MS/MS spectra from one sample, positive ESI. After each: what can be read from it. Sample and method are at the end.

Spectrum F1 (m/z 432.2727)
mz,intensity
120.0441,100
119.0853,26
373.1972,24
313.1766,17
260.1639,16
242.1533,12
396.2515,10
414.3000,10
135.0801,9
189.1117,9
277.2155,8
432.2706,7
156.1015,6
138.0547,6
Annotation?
Ion formula C25H38NO5+; adduct and structure open. Elutes at 355 s.

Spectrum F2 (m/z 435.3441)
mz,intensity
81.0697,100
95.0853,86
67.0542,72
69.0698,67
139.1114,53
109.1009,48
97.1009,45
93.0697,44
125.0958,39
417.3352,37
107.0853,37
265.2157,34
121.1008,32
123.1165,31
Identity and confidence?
Ion formula C27H47O4+; adduct and structure open. Elutes at 355 s.

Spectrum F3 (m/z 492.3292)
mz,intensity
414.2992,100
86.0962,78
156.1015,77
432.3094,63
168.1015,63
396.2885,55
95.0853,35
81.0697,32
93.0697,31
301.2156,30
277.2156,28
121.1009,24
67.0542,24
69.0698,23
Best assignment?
Ion formula C28H46NO6+; adduct and structure open. Elutes at 356 s.

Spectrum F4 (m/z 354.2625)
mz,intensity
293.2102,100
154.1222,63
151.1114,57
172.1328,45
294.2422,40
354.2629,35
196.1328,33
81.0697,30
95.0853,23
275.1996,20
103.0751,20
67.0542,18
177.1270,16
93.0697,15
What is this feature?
Ion formula C20H36NO4+; adduct and structure open. Elutes at 357 s.

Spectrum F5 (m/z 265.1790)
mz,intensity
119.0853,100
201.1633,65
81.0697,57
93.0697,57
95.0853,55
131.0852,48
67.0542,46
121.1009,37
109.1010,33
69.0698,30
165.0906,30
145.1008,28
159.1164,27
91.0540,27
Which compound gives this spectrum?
Ion formula C16H25O3+; adduct and structure open. Elutes at 357 s.

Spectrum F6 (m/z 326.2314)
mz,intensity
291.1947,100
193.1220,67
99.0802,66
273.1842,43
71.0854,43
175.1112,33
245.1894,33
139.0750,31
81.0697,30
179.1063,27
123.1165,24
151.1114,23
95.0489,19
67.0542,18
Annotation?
Ion formula C18H32NO4+; adduct and structure open. Elutes at 358 s.

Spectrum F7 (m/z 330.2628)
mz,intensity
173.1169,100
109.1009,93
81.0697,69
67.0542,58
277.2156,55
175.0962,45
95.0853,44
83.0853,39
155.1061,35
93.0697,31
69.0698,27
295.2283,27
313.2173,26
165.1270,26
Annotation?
C18H36NO4+; most likely C18H32O4 as [M+NH4]+. No structure assigned. Elutes at 358 s.

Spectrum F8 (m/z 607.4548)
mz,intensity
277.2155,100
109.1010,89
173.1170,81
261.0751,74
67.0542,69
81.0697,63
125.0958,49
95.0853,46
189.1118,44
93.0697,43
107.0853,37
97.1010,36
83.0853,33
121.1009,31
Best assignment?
Ion formula probably C36H63O7+. This ion alone may not settle the call. Elutes at 358 s.

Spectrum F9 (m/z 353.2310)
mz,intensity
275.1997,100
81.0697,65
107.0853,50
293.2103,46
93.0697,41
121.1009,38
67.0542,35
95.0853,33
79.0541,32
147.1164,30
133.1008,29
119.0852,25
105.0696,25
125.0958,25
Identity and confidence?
Ion formula C20H33O5+; adduct and structure open. Elutes at 359 s.

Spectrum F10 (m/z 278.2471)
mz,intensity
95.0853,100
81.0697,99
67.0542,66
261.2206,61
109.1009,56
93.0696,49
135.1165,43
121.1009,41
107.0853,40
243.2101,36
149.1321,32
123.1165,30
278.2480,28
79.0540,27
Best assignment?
Ion formula C18H32NO+; adduct and structure open. Elutes at 359 s.

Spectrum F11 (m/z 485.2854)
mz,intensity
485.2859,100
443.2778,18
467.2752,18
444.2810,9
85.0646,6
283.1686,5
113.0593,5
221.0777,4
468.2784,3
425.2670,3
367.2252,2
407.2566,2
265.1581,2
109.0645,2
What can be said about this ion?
C27H42NaO6+; most likely C27H42O6 as [M+Na]+. No structure assigned. Class: Steroids and steroid derivatives. Elutes at 359 s.

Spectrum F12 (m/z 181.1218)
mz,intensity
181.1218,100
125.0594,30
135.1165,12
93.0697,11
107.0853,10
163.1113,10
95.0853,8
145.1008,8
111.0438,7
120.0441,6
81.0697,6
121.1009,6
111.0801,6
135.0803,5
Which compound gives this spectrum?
C11H17O2+; most likely C11H16O2 as [M+H]+. No structure assigned. Elutes at 361 s.

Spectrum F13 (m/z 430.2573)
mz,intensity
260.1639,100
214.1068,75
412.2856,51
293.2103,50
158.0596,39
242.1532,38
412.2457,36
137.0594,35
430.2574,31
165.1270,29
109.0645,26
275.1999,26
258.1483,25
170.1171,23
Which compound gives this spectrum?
Ion formula C25H36NO5+; adduct and structure open. Elutes at 361 s.

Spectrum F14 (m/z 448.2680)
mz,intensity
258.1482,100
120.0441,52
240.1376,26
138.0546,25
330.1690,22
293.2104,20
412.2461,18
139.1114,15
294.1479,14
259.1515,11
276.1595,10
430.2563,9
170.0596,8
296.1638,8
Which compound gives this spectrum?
Ion formula C25H38NO6+; adduct and structure open. Elutes at 361 s.

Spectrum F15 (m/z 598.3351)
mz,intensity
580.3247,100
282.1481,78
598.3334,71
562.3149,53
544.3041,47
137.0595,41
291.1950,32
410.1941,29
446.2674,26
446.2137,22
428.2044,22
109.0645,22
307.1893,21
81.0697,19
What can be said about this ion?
Ion formula probably C34H48NO8+. Elutes at 362 s.

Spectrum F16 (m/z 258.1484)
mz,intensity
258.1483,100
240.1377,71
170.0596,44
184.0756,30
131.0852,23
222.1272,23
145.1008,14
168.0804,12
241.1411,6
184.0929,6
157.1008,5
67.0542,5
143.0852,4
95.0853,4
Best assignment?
Formula only (level 4): ion C16H20NO2+; adduct uncertain. May be an in-source fragment of F13. Elutes at 363 s.

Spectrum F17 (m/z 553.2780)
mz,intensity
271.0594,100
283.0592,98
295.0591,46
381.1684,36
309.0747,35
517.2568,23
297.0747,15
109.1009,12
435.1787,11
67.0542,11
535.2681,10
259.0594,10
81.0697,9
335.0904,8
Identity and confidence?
Ion formula probably C32H41O8+. Elutes at 365 s.

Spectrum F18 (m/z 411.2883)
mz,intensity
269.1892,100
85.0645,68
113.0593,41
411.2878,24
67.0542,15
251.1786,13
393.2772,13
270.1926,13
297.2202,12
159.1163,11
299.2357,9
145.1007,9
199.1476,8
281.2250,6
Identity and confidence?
Ion formula C27H39O3+; adduct and structure open. Class: Steroids and steroid derivatives. Elutes at 366 s.

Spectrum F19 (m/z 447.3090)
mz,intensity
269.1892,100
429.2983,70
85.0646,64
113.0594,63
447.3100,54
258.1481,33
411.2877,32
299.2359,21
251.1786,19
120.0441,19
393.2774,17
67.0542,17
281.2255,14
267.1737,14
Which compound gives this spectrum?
Ion formula C27H43O5+; adduct and structure open. Class: Steroids and steroid derivatives. Elutes at 366 s.

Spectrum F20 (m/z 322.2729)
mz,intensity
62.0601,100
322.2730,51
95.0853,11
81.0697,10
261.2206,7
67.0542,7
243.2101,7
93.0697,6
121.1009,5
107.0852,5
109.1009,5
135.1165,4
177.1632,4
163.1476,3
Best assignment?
Ion formula C20H36NO2+; adduct and structure open. Class: Organonitrogen compounds. Elutes at 367 s.

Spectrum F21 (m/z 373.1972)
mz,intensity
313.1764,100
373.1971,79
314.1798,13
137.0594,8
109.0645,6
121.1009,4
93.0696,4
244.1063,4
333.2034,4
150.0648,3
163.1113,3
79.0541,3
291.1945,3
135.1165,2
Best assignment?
C20H30NaO5+; most likely C20H30O5 as [M+Na]+. No structure assigned. Elutes at 367 s.

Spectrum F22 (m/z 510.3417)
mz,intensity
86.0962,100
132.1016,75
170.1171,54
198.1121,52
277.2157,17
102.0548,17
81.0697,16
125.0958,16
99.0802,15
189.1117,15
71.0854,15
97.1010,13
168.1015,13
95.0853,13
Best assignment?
Ion formula probably C28H48NO7+. This ion alone may not settle the call. Elutes at 369 s.

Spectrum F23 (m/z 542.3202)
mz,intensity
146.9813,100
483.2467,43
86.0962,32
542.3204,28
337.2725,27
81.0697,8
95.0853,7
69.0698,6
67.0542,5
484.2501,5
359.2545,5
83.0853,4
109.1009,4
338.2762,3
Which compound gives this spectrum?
C26H50NNaO7P+; most likely C26H50NO7P as [M+Na]+. No structure assigned. Class: Glycerophospholipids. Elutes at 369 s.

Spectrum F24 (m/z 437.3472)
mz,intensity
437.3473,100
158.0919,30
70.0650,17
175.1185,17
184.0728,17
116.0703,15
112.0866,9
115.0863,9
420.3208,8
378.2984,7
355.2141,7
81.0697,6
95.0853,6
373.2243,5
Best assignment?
[M+H]+ of C24H44N4O3. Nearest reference: FA 18:2 amide of arginine; the fit is partial. Double-bond position and branching are not determined. Belongs to N-acyl amide. Elutes at 369 s.

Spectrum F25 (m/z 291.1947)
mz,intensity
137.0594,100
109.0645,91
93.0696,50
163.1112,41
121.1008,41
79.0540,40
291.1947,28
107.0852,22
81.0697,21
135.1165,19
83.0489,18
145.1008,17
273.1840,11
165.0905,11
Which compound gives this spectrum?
Ion formula C18H27O3+; adduct and structure open. Elutes at 369 s.

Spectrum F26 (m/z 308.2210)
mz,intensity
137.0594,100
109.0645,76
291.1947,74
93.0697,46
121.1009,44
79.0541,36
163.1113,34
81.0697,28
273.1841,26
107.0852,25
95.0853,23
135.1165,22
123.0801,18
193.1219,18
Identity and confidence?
C18H30NO3+; most likely C18H26O3 as [M+NH4]+. No structure assigned. Elutes at 370 s.
Candidates for C18H26O3 [M+NH4]+, with the chance of each: oxabolone, CC12CCC3C4CCC(=O)C(O)=C4CCC3C1CCC2O 0.08; something else 0.92

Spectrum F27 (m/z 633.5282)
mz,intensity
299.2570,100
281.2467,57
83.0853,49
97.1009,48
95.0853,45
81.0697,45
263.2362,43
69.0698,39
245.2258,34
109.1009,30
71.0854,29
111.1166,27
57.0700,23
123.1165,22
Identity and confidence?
Ion formula C36H73O8+; adduct and structure open. Class: Fatty Acyls. Elutes at 371 s.

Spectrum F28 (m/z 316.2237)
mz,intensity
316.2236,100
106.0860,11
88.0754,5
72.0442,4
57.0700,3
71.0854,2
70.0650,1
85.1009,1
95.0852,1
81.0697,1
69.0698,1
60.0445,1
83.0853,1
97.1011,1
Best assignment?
Ion formula C18H31NNaO2+; adduct and structure open. This ion alone may not settle the call. Elutes at 371 s.

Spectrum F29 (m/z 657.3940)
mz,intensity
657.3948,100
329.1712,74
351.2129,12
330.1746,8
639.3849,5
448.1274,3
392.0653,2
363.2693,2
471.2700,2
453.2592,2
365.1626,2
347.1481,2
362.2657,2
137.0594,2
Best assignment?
C36H58NaO9+; most likely C36H58O9 as [M+Na]+. No structure assigned. Elutes at 371 s.

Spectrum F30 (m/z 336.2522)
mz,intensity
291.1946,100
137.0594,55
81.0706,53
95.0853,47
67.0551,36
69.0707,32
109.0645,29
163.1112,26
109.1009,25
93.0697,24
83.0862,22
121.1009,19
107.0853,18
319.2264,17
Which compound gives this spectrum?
Ion formula C20H34NO3+; adduct and structure open. Elutes at 372 s.

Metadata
Organism or sample type: Alternaria
Instrument: Q Exactive
Study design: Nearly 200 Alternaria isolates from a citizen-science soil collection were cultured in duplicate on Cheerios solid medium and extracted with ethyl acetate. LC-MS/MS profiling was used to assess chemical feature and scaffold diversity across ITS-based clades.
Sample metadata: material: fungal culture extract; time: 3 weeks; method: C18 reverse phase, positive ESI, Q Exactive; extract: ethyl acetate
Study: Chemical and Genetic Fungal Diversity
MassIVE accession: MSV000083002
